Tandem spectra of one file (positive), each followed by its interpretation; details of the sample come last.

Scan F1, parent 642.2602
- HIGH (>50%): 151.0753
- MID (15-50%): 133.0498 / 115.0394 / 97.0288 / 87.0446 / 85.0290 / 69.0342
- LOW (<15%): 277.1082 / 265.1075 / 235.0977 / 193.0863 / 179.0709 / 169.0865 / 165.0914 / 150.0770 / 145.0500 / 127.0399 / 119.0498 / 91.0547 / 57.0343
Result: Likely formula C26H40O17 ([M+NH4]+, ion C26H44NO17+). Estimated probability 0.99. Energy setting: 27.5.

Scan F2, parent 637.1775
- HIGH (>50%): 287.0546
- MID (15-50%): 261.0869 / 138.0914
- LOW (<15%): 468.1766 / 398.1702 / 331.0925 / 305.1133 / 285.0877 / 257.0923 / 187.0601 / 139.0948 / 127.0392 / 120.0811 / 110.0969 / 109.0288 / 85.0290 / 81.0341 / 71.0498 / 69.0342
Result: Ion formula C29H33O16+; adduct and structure open. Likely class: Flavonoids. Estimated probability 0.93. Energy setting: 27.5.

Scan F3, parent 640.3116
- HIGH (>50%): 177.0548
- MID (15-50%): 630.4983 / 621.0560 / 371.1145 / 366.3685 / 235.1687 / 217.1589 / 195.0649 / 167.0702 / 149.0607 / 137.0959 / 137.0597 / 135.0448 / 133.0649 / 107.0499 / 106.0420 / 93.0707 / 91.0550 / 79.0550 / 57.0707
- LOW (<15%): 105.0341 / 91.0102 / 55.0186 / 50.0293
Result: Unassigned. Energy setting: 27.5.

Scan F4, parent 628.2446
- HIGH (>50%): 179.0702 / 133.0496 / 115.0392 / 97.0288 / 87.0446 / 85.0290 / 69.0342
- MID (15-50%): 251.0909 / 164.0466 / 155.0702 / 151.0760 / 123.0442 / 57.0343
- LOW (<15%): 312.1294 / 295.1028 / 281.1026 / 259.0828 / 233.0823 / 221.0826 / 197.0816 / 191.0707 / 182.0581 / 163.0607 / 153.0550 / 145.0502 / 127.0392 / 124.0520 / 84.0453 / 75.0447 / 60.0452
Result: Likely formula C25H38O17 ([M+NH4]+, ion C25H42NO17+). Estimated probability 0.99. Energy setting: 27.5.

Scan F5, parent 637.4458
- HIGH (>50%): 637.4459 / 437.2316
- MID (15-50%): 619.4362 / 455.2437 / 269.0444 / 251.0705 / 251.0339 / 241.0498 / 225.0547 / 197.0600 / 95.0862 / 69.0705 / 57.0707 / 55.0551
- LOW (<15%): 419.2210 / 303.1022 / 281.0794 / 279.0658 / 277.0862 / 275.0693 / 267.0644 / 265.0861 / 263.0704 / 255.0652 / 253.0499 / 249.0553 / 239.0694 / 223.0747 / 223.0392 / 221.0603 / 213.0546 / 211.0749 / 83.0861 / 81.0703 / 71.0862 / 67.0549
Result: Ion formula C40H61O6+; adduct and structure open. Estimated probability 0.99. Energy setting: 27.5.

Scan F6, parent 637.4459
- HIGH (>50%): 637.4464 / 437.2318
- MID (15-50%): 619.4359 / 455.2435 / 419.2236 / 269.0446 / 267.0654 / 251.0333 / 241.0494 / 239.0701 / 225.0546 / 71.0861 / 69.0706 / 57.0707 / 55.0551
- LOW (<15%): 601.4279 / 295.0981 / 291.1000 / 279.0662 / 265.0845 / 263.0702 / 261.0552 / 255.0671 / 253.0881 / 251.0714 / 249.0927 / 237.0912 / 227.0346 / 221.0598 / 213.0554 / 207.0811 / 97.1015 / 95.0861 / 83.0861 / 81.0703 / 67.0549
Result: Ion formula C40H61O6+; adduct and structure open. Estimated probability 0.99. Energy setting: 27.5.

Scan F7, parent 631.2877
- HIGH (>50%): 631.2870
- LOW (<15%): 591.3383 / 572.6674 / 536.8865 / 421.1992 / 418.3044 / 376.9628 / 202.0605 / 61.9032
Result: No confident match or formula. Energy setting: 27.5.

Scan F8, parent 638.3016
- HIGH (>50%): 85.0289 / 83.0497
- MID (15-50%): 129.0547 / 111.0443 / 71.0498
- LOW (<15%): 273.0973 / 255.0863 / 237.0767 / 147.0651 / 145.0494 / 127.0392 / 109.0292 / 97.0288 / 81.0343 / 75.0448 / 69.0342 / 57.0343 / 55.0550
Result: Likely formula C28H44O15 ([M+NH4]+, ion C28H48NO15+). Estimated probability 0.98. Energy setting: 27.5.

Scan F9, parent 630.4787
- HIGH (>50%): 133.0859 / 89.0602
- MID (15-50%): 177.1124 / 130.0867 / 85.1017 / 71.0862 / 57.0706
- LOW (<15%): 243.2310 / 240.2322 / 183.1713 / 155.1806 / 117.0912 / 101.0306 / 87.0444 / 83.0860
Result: Ion formula C31H68NO11+; adduct and structure open. Likely class: Organooxygen compounds. Estimated probability 1.00. Energy setting: 27.5.

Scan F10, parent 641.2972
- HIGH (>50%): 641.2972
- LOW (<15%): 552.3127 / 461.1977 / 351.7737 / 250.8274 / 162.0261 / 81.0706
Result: Unknown. Energy setting: 27.5.

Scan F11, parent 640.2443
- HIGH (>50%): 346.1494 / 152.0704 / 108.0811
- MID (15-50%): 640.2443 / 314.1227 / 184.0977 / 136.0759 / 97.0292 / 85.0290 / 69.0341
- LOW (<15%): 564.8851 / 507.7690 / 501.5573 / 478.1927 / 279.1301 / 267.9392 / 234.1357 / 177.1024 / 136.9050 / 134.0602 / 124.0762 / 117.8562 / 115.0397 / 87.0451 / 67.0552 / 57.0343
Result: Likely formula C26H41NO17 ([M+H]+, ion C26H42NO17+). Estimated probability 0.92. Energy setting: 27.5.

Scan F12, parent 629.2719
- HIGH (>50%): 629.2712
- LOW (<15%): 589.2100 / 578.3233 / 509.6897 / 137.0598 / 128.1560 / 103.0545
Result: Not annotated. Energy setting: 27.5.

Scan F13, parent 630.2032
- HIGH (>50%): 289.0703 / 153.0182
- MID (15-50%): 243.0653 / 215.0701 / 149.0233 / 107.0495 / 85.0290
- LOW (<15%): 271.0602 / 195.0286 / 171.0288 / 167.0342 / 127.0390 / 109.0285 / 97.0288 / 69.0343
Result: Likely formula C27H32O16 ([M+NH4]+, ion C27H36NO16+). Likely class: Flavonoids. Estimated probability 1.00. Energy setting: 27.5.

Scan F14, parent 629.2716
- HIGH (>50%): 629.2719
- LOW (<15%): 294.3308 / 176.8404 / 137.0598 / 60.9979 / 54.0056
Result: Unknown. Energy setting: 27.5.

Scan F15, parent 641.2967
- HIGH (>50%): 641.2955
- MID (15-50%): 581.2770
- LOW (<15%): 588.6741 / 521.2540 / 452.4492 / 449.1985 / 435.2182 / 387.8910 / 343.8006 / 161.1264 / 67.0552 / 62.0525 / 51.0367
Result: No confident match or formula. Energy setting: 27.5.

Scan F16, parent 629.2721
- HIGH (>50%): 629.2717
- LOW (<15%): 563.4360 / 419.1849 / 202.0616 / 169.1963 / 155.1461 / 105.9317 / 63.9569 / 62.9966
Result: Unassigned. Energy setting: 27.5.

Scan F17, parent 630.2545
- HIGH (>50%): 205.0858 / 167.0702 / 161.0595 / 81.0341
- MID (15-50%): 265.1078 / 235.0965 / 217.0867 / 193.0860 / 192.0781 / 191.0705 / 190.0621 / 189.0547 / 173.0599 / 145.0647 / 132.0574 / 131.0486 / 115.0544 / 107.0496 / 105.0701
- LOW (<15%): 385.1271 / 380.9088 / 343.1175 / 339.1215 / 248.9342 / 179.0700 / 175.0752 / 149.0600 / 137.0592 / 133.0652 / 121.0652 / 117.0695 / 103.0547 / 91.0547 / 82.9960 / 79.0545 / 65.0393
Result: Likely formula C32H36O12 ([M+NH4]+, ion C32H40NO12+). Likely class: Furanoid lignans. Estimated probability 0.97. Energy setting: 27.5.

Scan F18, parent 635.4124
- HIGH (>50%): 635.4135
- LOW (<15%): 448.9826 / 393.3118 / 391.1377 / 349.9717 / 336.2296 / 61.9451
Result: Unknown. Energy setting: 27.5.

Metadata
Species named by the depositors: Ginkgo biloba
Instrument: Q Exactive
Project: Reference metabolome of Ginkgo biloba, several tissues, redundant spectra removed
